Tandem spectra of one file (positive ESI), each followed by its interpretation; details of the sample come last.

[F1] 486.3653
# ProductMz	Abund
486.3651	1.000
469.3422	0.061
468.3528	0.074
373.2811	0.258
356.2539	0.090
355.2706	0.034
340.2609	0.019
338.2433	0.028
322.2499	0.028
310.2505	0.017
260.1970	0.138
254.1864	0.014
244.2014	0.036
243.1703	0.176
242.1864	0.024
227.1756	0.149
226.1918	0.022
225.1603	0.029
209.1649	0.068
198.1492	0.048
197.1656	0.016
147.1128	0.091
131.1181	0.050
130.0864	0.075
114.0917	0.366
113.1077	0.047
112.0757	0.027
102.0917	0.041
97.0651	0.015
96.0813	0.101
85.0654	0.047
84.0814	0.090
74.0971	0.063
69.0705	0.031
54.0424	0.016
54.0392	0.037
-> Likely formula C24H47N5O5 ([M+H]+, ion C24H48N5O5+). Likely class: Carboxylic acids and derivatives. Retention 2.1 min.
Peaks:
- 69.0705 C5H9+
- 74.0971 C4H12N+
- 84.0814 C5H10N+
- 85.0654 C5H9O+
- 96.0813 C6H10N+
- 97.0651 C6H9O+
- 102.0917 C5H12NO+
- 112.0757 C6H10NO+
- 113.1077 C6H13N2+
- 114.0917 C6H12NO+
- 130.0864 C6H12NO2+
- 131.1181 C6H15N2O+
- 147.1128 C6H15N2O2+
- 197.1656 C11H21N2O+
- 198.1492 C11H20NO2+
- 209.1649 C12H21N2O+
- 225.1603 C12H21N2O2+
- 226.1918 C12H24N3O+
- 227.1756 C12H23N2O2+
- 242.1864 C12H24N3O2+
- 243.1703 C12H23N2O3+
- 260.1970 C12H26N3O3+
- 310.2505 C17H32N3O2+
- 322.2499 C18H32N3O2+
- 340.2609 C18H34N3O3+
- 355.2706 C18H35N4O3+
- 373.2811 C18H37N4O4+
- 486.3651 precursor

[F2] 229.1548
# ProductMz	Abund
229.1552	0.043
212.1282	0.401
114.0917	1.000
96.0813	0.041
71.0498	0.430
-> Ion formula C11H21N2O3+; adduct and structure open. Retention 2.2 min.
Peaks:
- 71.0498 C4H7O+
- 96.0813 C6H10N+
- 114.0917 C6H12NO+
- 212.1282 C11H18NO3+ (loss of NH3)
- 229.1552 precursor

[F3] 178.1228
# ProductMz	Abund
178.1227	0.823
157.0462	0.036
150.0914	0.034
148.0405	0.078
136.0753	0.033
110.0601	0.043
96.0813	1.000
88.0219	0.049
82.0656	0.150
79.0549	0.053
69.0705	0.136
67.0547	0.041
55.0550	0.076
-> Ion formula C11H16NO+; adduct and structure open. Retention 2.2 min.
Peaks:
- 55.0550 C4H7+
- 67.0547 C5H7+
- 69.0705 C5H9+
- 79.0549 C6H7+ (loss of C5H9NO)
- 82.0656 C5H8N+ (loss of C6H8O)
- 96.0813 C6H10N+ (loss of C5H6O)
- 110.0601 C6H8NO+ (loss of C5H8)
- 178.1227 precursor

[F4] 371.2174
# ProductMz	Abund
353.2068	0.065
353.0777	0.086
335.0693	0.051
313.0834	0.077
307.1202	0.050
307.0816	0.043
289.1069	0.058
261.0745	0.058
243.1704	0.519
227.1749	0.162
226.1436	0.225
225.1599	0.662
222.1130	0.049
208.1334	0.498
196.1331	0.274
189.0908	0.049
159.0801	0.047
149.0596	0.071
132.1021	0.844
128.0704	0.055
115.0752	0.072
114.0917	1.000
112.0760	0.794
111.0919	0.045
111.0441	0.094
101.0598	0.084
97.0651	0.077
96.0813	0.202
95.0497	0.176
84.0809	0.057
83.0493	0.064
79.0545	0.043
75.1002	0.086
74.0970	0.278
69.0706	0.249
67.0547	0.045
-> Likely formula C18H30N2O6 ([M+H]+, ion C18H31N2O6+). Retention 2.2 min.
Peaks:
- 67.0547 C5H7+
- 69.0706 C5H9+
- 74.0970 C4H12N+
- 79.0545 C6H7+
- 83.0493 C5H7O+
- 84.0809 C5H10N+
- 95.0497 C6H7O+
- 96.0813 C6H10N+
- 97.0651 C6H9O+
- 101.0598 C5H9O2+
- 111.0441 C6H7O2+
- 111.0919 C6H11N2+
- 112.0760 C6H10NO+
- 114.0917 C6H12NO+
- 115.0752 C6H11O2+
- 128.0704 C6H10NO2+
- 132.1021 C6H14NO2+
- 149.0596 C9H9O2+
- 159.0801 C11H11O+
- 189.0908 C12H13O2+
- 196.1331 C11H18NO2+
- 208.1334 C12H18NO2+
- 222.1130 C12H16NO3+
- 225.1599 C12H21N2O2+
- 226.1436 C12H20NO3+
- 243.1704 C12H23N2O3+

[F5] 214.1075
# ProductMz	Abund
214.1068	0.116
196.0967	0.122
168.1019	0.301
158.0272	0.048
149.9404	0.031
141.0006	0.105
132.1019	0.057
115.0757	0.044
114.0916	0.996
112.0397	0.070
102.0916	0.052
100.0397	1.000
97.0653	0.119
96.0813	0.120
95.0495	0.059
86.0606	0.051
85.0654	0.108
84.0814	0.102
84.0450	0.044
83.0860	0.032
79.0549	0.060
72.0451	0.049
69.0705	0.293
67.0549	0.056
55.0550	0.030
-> Ion formula C10H16NO4+; adduct and structure open. Retention 2.3 min.
Peaks:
- 67.0549 C5H7+
- 69.0705 C5H9+
- 72.0451 C3H6NO+
- 79.0549 C6H7+
- 84.0450 C4H6NO+
- 84.0814 C5H10N+
- 85.0654 C5H9O+
- 86.0606 C4H8NO+
- 95.0495 C6H7O+
- 96.0813 C6H10N+
- 97.0653 C6H9O+
- 100.0397 C4H6NO2+
- 102.0916 C5H12NO+
- 112.0397 C5H6NO2+
- 114.0916 C6H12NO+
- 115.0757 C6H11O2+ (loss of C4H5NO2)
- 132.1019 C6H14NO2+ (loss of C4H2O2)
- 168.1019 C9H14NO2+ (loss of CH2O2)
- 196.0967 C10H14NO3+ (loss of H2O)
- 214.1068 precursor

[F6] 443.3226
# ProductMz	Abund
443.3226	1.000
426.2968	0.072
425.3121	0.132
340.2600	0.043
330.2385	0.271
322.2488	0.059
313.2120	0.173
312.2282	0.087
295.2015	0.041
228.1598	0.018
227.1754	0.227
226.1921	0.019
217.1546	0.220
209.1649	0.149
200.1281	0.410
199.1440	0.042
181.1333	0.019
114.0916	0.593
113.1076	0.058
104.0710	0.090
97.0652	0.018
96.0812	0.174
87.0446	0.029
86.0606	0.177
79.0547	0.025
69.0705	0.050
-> Likely formula C22H42N4O5 ([M+H]+, ion C22H43N4O5+). Likely class: Carboxylic acids and derivatives. Retention 2.3 min.
Peaks:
- 69.0705 C5H9+
- 79.0547 C6H7+
- 86.0606 C4H8NO+
- 87.0446 C4H7O2+
- 96.0812 C6H10N+
- 104.0710 C4H10NO2+
- 113.1076 C6H13N2+
- 114.0916 C6H12NO+
- 199.1440 C10H19N2O2+
- 200.1281 C10H18NO3+
- 209.1649 C12H21N2O+
- 217.1546 C10H21N2O3+
- 227.1754 C12H23N2O2+
- 312.2282 C16H30N3O3+
- 340.2600 C18H34N3O3+
- 426.2968 C22H40N3O5+ (loss of NH3)
- 443.3226 precursor
Candidates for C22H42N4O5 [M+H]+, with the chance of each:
- NCCCCCC(=O)NCCCCCC(=O)NCCCCCC(=O)NCCCC(=O)O (in silico), p=21%
- none of these, p=79%

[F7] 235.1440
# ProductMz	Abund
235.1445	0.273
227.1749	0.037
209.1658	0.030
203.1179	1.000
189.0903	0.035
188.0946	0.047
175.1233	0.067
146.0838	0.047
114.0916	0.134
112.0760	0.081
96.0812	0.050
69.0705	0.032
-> Ion formula C13H19N2O2+; adduct and structure open. Retention 2.3 min.
Peaks:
- 96.0812 C6H10N+
- 112.0760 C6H10NO+
- 114.0916 C6H12NO+
- 175.1233 C11H15N2+ (loss of C2H4O2)
- 203.1179 C12H15N2O+ (loss of CH4O)
- 235.1445 precursor

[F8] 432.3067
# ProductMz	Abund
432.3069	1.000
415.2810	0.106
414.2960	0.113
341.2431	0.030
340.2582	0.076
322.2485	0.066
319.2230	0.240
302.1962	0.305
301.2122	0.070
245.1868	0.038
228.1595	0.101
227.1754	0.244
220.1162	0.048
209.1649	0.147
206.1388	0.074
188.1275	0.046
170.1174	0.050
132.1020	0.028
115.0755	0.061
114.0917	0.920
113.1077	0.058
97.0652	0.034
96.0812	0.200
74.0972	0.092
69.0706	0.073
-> Likely formula C21H41N3O6 ([M+H]+, ion C21H42N3O6+). Retention 2.3 min.
Peaks:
- 69.0706 C5H9+
- 74.0972 C4H12N+
- 96.0812 C6H10N+
- 113.1077 C6H13N2+
- 114.0917 C6H12NO+
- 115.0755 C6H11O2+
- 170.1174 C9H16NO2+
- 206.1388 C9H20NO4+
- 209.1649 C12H21N2O+
- 227.1754 C12H23N2O2+
- 228.1595 C12H22NO3+
- 245.1868 C12H25N2O3+
- 301.2122 C15H29N2O4+
- 319.2230 C15H31N2O5+
- 415.2810 C21H39N2O6+ (loss of NH3)
- 432.3069 precursor

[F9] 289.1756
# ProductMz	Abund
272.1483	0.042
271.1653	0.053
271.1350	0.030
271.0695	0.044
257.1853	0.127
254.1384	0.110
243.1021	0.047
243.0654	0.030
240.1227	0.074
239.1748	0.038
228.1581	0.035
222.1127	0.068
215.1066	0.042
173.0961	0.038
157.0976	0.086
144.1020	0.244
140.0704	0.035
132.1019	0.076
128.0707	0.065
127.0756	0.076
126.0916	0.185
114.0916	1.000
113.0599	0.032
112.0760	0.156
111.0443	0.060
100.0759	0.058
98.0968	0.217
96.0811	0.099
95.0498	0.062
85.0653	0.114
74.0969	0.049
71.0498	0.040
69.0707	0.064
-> Ion formula C13H25N2O5+; adduct and structure open. Retention 2.3 min.
Peaks:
- 69.0707 C5H9+
- 71.0498 C4H7O+
- 74.0969 C4H12N+
- 85.0653 C5H9O+
- 95.0498 C6H7O+
- 96.0811 C6H10N+
- 98.0968 C6H12N+
- 100.0759 C5H10NO+
- 111.0443 C6H7O2+
- 112.0760 C6H10NO+
- 114.0916 C6H12NO+
- 126.0916 C7H12NO+
- 127.0756 C7H11O2+
- 128.0707 C6H10NO2+
- 132.1019 C6H14NO2+
- 144.1020 C7H14NO2+
- 157.0976 C7H13N2O2+
- 222.1127 C12H16NO3+ (loss of CH9NO2)
- 271.1653 C13H23N2O4+ (loss of H2O)

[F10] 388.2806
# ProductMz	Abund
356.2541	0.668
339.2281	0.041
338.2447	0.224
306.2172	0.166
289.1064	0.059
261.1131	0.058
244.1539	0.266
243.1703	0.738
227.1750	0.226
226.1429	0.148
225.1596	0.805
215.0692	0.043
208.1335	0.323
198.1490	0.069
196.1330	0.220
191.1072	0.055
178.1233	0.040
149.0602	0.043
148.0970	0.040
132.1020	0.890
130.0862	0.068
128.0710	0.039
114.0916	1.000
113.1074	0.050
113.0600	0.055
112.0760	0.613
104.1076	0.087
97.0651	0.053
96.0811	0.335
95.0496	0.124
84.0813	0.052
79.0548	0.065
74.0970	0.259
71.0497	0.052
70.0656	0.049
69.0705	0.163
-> Ion formula C19H38N3O5+; adduct and structure open. Retention 2.3 min.
Peaks:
- 69.0705 C5H9+
- 70.0656 C4H8N+
- 71.0497 C4H7O+
- 74.0970 C4H12N+
- 79.0548 C6H7+
- 84.0813 C5H10N+
- 95.0496 C6H7O+
- 96.0811 C6H10N+
- 97.0651 C6H9O+
- 104.1076 C5H14NO+
- 112.0760 C6H10NO+
- 113.0600 C6H9O2+
- 113.1074 C6H13N2+
- 114.0916 C6H12NO+
- 130.0862 C6H12NO2+
- 132.1020 C6H14NO2+
- 148.0970 C6H14NO3+
- 149.0602 C9H9O2+
- 191.1072 C12H15O2+
- 196.1330 C11H18NO2+
- 198.1490 C11H20NO2+
- 208.1335 C12H18NO2+
- 225.1596 C12H21N2O2+
- 243.1703 C12H23N2O3+
- 338.2447 C18H32N3O3+ (loss of CH6O2)
- 339.2281 C18H31N2O4+ (loss of CH7NO)

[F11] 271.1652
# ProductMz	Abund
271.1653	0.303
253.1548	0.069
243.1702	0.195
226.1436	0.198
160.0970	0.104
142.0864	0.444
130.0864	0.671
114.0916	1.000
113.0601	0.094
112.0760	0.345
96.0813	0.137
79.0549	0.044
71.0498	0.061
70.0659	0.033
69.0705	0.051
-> Ion formula C13H23N2O4+; adduct and structure open. Retention 2.3 min.
Peaks:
- 69.0705 C5H9+
- 71.0498 C4H7O+
- 79.0549 C6H7+
- 96.0813 C6H10N+
- 112.0760 C6H10NO+
- 113.0601 C6H9O2+
- 114.0916 C6H12NO+
- 130.0864 C6H12NO2+
- 142.0864 C7H12NO2+
- 160.0970 C7H14NO3+
- 226.1436 C12H20NO3+ (loss of CH3NO)
- 243.1702 C12H23N2O3+ (loss of CO)
- 253.1548 C13H21N2O3+ (loss of H2O)
- 271.1653 precursor

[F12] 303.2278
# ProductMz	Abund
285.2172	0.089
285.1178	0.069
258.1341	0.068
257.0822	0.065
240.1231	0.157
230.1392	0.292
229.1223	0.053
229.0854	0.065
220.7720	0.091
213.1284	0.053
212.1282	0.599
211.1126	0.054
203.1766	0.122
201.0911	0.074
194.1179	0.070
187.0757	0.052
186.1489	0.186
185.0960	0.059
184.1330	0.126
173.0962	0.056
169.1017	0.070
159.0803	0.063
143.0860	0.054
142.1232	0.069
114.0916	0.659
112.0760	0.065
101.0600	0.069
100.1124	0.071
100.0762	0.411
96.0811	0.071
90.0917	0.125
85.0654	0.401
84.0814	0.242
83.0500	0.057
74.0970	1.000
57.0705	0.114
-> Level 4: C15H30N2O4 | [M+H]+. Retention 2.4 min.
Peaks:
- 57.0705 C4H9+
- 74.0970 C4H12N+
- 83.0500 C5H7O+
- 84.0814 C5H10N+
- 85.0654 C5H9O+
- 90.0917 C4H12NO+
- 96.0811 C6H10N+
- 100.0762 C5H10NO+
- 100.1124 C6H14N+
- 101.0600 C5H9O2+
- 112.0760 C6H10NO+
- 114.0916 C6H12NO+
- 142.1232 C8H16NO+
- 143.0860 C11H11+
- 159.0803 C11H11O+
- 184.1330 C10H18NO2+
- 186.1489 C10H20NO2+
- 203.1766 C10H23N2O2+
- 230.1392 C11H20NO4+ (loss of C4H11N)

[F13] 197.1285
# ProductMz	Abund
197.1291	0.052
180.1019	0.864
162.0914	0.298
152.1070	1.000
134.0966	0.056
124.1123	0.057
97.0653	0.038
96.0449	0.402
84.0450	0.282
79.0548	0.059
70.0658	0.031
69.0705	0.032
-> Ion formula C10H17N2O2+; adduct and structure open. Retention 2.4 min.
Peaks:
- 79.0548 C6H7+
- 84.0450 C4H6NO+
- 96.0449 C5H6NO+
- 124.1123 C8H14N+ (loss of C2H3NO2)
- 134.0966 C9H12N+ (loss of CH5NO2)
- 152.1070 C9H14NO+ (loss of CH3NO)
- 162.0914 C10H12NO+ (loss of H2O + NH3)
- 180.1019 C10H14NO2+ (loss of NH3)
- 197.1291 precursor

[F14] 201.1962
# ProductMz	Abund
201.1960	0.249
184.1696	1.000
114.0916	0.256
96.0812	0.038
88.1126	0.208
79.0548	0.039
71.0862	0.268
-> Likely formula C11H24N2O ([M+H]+, ion C11H25N2O+). Retention 2.5 min.
Peaks:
- 71.0862 C5H11+
- 88.1126 C5H14N+
- 114.0916 C6H12NO+ (loss of C5H13N)
- 184.1696 C11H22NO+ (loss of NH3)
- 201.1960 precursor
Candidates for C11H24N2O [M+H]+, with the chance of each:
- 6-amino-N-(2-methylbutyl)hexanamide, CCC(C)CNC(=O)CCCCCN, p=23%
- 6-amino-N-(3-methylbutyl)hexanamide, CC(C)CCNC(=O)CCCCCN, p=8%
- none of these, p=69%

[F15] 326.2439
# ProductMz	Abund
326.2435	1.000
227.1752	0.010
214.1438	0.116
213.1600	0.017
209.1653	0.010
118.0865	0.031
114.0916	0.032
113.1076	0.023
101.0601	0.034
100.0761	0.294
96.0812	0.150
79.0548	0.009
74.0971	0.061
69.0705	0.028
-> Ion formula C17H32N3O3+; adduct and structure open. Retention 2.5 min.
Peaks:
- 69.0705 C5H9+
- 74.0971 C4H12N+
- 96.0812 C6H10N+
- 100.0761 C5H10NO+
- 101.0601 C5H9O2+
- 113.1076 C6H13N2+
- 114.0916 C6H12NO+
- 118.0865 C5H12NO2+
- 213.1600 C11H21N2O2+
- 214.1438 C11H20NO3+
- 326.2435 precursor

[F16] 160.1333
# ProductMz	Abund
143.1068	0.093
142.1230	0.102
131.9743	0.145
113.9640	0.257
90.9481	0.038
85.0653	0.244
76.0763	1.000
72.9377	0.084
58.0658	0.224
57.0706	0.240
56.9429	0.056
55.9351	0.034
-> Ion formula C8H18NO2+; adduct and structure open. Retention 2.5 min.
Peaks:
- 57.0706 C4H9+
- 58.0658 C3H8N+
- 76.0763 C3H10NO+ (loss of C5H8O)
- 85.0653 C5H9O+ (loss of C3H9NO)
- 142.1230 C8H16NO+ (loss of H2O)
- 143.1068 C8H15O2+ (loss of NH3)

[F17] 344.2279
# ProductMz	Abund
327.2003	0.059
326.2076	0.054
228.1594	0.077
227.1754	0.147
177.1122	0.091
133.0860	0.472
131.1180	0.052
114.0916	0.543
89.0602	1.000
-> Ion formula C14H34NO8+; adduct and structure open. Likely class: Organooxygen compounds. Retention 2.5 min.
Peaks:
- 89.0602 C4H9O2+
- 133.0860 C6H13O3+
- 177.1122 C8H17O4+
- 228.1594 C12H22NO3+

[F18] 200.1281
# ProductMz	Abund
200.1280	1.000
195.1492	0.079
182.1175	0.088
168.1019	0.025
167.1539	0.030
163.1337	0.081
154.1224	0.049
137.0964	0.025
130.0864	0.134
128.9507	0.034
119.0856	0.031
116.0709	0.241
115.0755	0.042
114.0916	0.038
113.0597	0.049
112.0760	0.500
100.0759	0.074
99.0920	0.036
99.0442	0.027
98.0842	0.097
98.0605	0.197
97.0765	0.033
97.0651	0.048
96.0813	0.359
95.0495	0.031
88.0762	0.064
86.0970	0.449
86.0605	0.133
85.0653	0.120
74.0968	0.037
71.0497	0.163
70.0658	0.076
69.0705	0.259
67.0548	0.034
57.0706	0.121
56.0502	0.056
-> Ion formula C10H18NO3+; adduct and structure open. Possibly formed in the source. Retention 2.6 min.
Peaks:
- 56.0502 C3H6N+
- 57.0706 C4H9+
- 67.0548 C5H7+
- 69.0705 C5H9+
- 70.0658 C4H8N+
- 71.0497 C4H7O+
- 74.0968 C4H12N+
- 85.0653 C5H9O+
- 86.0605 C4H8NO+
- 86.0970 C5H12N+
- 88.0762 C4H10NO+
- 95.0495 C6H7O+
- 96.0813 C6H10N+
- 97.0651 C6H9O+
- 98.0605 C5H8NO+
- 99.0442 C5H7O2+
- 100.0759 C5H10NO+
- 112.0760 C6H10NO+ (loss of C4H8O2)
- 113.0597 C6H9O2+ (loss of C4H9NO)
- 114.0916 C6H12NO+ (loss of C4H6O2)
- 115.0755 C6H11O2+ (loss of C4H7NO)
- 116.0709 C5H10NO2+ (loss of C5H8O)
- 119.0856 C9H11+ (loss of CH7NO3)
- 130.0864 C6H12NO2+ (loss of C4H6O)
- 137.0964 C9H13O+ (loss of CH5NO2)
- 154.1224 C9H16NO+ (loss of CH2O2)
- 168.1019 C9H14NO2+ (loss of CH4O)
- 182.1175 C10H16NO2+ (loss of H2O)
- 200.1280 precursor

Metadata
Source given for the study: environmental samples
MS platform: Q Exactive
Material: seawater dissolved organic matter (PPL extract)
Method: LC-MS/MS positive mode, Q Exactive
Setting: shipboard incubation experiment
Project: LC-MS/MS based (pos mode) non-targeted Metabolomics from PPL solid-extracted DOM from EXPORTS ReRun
